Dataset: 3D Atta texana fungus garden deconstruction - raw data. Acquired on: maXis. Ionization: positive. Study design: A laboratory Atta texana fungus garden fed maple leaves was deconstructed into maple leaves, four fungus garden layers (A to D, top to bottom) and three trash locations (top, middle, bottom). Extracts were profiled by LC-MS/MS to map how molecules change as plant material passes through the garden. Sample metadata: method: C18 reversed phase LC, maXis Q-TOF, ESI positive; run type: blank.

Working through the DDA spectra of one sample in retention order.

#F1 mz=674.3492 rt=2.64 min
147.0720 6; 171.1226 3; 233.1250 11 C8H17N4O4+; 244.1283 100 C10H18N3O4+; 245.1333 8; 261.1224 10 C14H17N2O3+; 268.1674 4; 295.1525 4; 298.9776 4; 314.1793 4; 333.1724 3; 374.9000 4; 403.0115 3; 408.9664 4; 424.4816 4; 493.7737 5; 504.2309 10
Interpretation: Likely formula C32H47N7O9 ([M+H]+, ion C32H48N7O9+).
Ranked candidates for C32H47N7O9 [M+H]+: 0.12 CC(N)C(=O)NC(C(=O)N1CCCC1C(=O)NC(Cc1ccc(O)cc1)C(=O)N1CCCC1C(=O)NC(CCC(N)=O)C(=O)O)C(C)C; 0.03 CCC(C)C(NC(=O)CN)C(=O)N1CCCC1C(=O)NC(Cc1ccc(O)cc1)C(=O)N1CCCC1C(=O)NC(CCC(N)=O)C(=O)O (in silico); 0.85 not listed

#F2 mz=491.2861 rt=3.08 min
104.1343 4; 126.0925 6; 136.0751 45 C8H10NO+; 137.0797 8; 185.0900 4; 190.1204 6; 219.0315 4; 229.1551 100 C11H21N2O3+; 230.1586 19; 232.0630 4; 235.1423 15; 236.1533 4; 245.1126 5 C10H17N2O5+; 249.0686 5; 275.1035 5 C14H15N2O4+; 291.1202 4; 321.1361 4; 331.2213 4 C16H31N2O5+; 359.9997 4
Interpretation: Likely formula C25H38N4O6 ([M+H]+, ion C25H39N4O6+). Likely class: Carboxylic acids and derivatives.
Ranked candidates for C25H38N4O6 [M+H]+: 0.46 tyrosyl-l-valyl-l-prolyl-l-leucine, CC(C)CC(NC(=O)C1CCCN1C(=O)C(NC(=O)C(N)Cc1ccc(O)cc1)C(C)C)C(=O)O; 0.09 CCC(C)C(NC(=O)C1CCCN1C(=O)C(NC(=O)C(N)Cc1ccc(O)cc1)C(C)C)C(=O)O (in silico); 0.45 not listed

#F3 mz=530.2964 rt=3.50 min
120.0825 11; 127.0867 23 C6H11N2O+; 128.0885 4; 155.0815 39 C7H11N2O2+; 156.0868 3; 183.1505 4; 217.1385 3; 229.1554 100 C11H21N2O3+; 230.1571 6; 231.1633 5; 245.1276 3; 257.1291 2; 274.1574 2; 284.1400 13 C16H18N3O2+; 302.1479 3; 376.2204 3
Interpretation: Likely formula C27H39N5O6 ([M+H]+, ion C27H40N5O6+).
Ranked candidates for C27H39N5O6 [M+H]+: 0.49 CCC(C)C(NC(=O)C1CCCN1C(=O)C(Cc1ccccc1)NC(=O)C1CCCN1C(=O)CN)C(=O)O; 0.21 CC(C)CC(NC(=O)C1CCCN1C(=O)C(Cc1ccccc1)NC(=O)C1CCCN1C(=O)CN)C(=O)O; 0.30 not listed

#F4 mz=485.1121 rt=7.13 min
167.0531 1; 168.0595 1 C7H9F2NNa+; 207.0305 1 C5H10F3O3S+; 209.0262 1 C10H9O3S+; 223.0631 6 C12H9FN2Na+; 224.0643 2; 225.0454 12; 226.0434 7 C12H7F2NNa+; 227.0409 15; 228.0405 4; 229.0318 2; 281.0501 1; 283.0376 1; 284.0390 1; 285.0261 1; 286.0093 1; 287.0049 2; 288.0098 1; 288.9980 1; 299.0632 5; 300.0623 6; 301.0612 14; 302.0613 5; 303.0581 2; 305.0122 1; 357.0687 2; 361.0229 1 C15H9F3N2NaO2S+; 485.1122 100 precursor
Interpretation: Composition C23H21F3N2NaO3S+; not identified further. Another ion of the same compound would help confirm this.

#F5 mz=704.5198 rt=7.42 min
109.1006 9 C8H13+; 111.1164 8 C8H15+; 125.0956 4 C8H13O+; 137.1296 8; 145.1038 6; 151.1435 6; 152.1219 5; 165.1671 7; 184.0735 100 C5H15NO4P+; 195.0054 8 C5H8O6P+; 200.0498 4; 211.1293 5; 237.0590 5; 269.1344 5; 278.2831 8 C19H36N+; 279.2900 5; 282.2821 11; 285.2399 6; 294.2812 8; 325.2889 4 C24H37+; 406.2898 6; 407.3264 5 C22H48O4P+; 535.4369 5 C33H59O5+; 544.5363 6; 561.4766 13; 562.4753 5; 563.5106 23; 564.5027 5
Interpretation: PC 30:1, C38H74NO8P, [M+H]+; phosphatidylcholine by its class-specific fragments.

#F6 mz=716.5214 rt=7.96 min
95.0880 7; 105.0686 11; 120.9676 8 C2H2O4P+; 149.1317 10 C11H17+; 164.0104 18 C4H7NO4P+; 184.0729 52 C5H15NO4P+; 195.0035 36; 219.2094 7 C16H27+; 220.2096 7; 252.2698 7; 253.0965 8; 265.2627 12; 280.2640 23 C18H34NO+; 282.2802 28 C18H36NO+; 313.2787 12; 339.3013 7; 365.3663 10; 387.3333 7; 523.5203 8; 563.4955 12; 563.5270 9; 575.5036 100 C37H67O4+; 576.5023 33; 577.5137 22; 578.5293 11; 579.5429 8; 713.1459 9; 714.1519 7
Interpretation: Composition C39H75NO8P+; not identified further. Likely class: Glycerophospholipids.

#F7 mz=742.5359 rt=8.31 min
95.0874 8; 97.1017 9 C7H13+; 109.1001 8 C8H13+; 111.1229 10; 123.1170 7 C9H15+; 135.1156 12; 149.1298 7; 184.0731 100 C5H15NO4P+; 185.0885 7; 191.1763 12; 195.0001 64; 233.1727 8; 245.2251 9 C18H29+; 263.2328 8; 265.2480 18; 266.2537 12; 306.2797 15 C20H36NO+; 307.2849 12; 308.2879 10; 310.3121 12; 337.2758 9; 405.3474 8 C23H50O3P+; 551.4933 9; 599.4911 8; 601.5171 69 C39H69O4+; 602.5204 40; 603.5295 45; 604.5436 22
Interpretation: Composition C41H77NO8P+; not identified further. Likely class: Glycerophospholipids.

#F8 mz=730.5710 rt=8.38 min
107.0851 3; 135.1176 3; 141.1629 2; 149.1295 2; 184.0733 100 C5H15NO4P+; 185.0799 4; 195.0025 21; 245.2254 3; 306.2775 3; 327.3223 3; 537.4844 2; 575.4962 4; 587.5383 2; 589.5573 24 C39H73O3+; 590.5479 5 C38H72NO3+; 591.5318 3; 594.9391 2
Interpretation: Composition C41H81NO7P+; not identified further.

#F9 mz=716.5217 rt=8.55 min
95.0839 9; 107.0864 3; 109.1009 8 C8H13+; 121.1022 9; 135.1167 7 C10H15+; 149.1326 5 C11H17+; 165.1688 3; 184.0736 14 C5H15NO4P+; 185.0700 5; 195.0026 17; 233.2258 5 C17H29+; 240.2350 4; 251.2340 3; 263.2387 7; 265.2511 3; 282.2761 5; 294.2789 10 C19H36NO+; 296.2934 4; 313.2689 3; 325.2726 5 C20H37O3+; 339.2840 5; 575.5021 100 C37H67O4+; 576.5054 44; 577.5140 19; 577.5760 3; 578.5256 3; 701.5864 7; 702.5749 3
Interpretation: Composition C39H75NO8P+; not identified further.
